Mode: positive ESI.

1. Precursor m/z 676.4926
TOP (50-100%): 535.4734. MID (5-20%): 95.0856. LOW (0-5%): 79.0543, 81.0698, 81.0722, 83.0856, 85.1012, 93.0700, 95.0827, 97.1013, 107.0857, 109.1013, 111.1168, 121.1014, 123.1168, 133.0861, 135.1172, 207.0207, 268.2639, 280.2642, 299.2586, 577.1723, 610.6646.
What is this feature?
Level 3: PE 31:1 | C36H70NO8P | [M+H]+. Sum composition; the individual chains are not resolved. tR 6.1 min. CE 35.
Fragment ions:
  81.0698 C6H9+
  95.0856 C7H11+
  535.4734 C34H63O4+

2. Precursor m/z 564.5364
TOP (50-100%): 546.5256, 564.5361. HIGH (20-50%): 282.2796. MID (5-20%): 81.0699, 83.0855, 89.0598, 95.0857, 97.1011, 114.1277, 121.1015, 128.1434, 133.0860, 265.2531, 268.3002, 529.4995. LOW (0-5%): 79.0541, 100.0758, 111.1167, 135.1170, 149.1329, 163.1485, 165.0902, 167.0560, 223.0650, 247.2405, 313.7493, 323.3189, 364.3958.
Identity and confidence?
Ion formula C36H70NO3+; adduct and structure open. Confidence 0.99. tR 6.1 min. CE 35.
Fragment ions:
  81.0699 C6H9+
  83.0855 C6H11+
  95.0857 C7H11+
  97.1011 C7H13+
  111.1167 C8H15+
  114.1277 C7H16N+
  121.1015 C9H13+
  128.1434 C8H18N+
  135.1170 C10H15+
  163.1485 C12H19+
  165.0902 C10H13O2+
  265.2531 C18H33O+
  268.3002 C18H38N+
  282.2796 C18H36NO+
  529.4995 C36H65O2+
  546.5256 C36H68NO2+
  564.5361 C36H70NO3+ (precursor)

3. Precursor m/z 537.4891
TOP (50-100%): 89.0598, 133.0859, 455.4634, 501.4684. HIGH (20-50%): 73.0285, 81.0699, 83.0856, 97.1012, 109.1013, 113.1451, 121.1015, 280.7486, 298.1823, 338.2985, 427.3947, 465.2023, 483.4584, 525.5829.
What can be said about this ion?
Ion formula C34H65O4+; adduct and structure open. Confidence 0.92. tR 6.2 min. CE 35.
Fragment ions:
  73.0285 C3H5O2+
  81.0699 C6H9+
  83.0856 C6H11+
  97.1012 C7H13+
  109.1013 C8H13+
  121.1015 C9H13+
  501.4684 C34H61O2+

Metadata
Source: Homo sapiens
MS platform: Obitrap ID-X Tribrid
Decomposition stage: Skeletonised
Clinical group: deceased body donor
Time: 219 days post-mortem
Method: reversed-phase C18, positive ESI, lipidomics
Material: tibial bone
Project: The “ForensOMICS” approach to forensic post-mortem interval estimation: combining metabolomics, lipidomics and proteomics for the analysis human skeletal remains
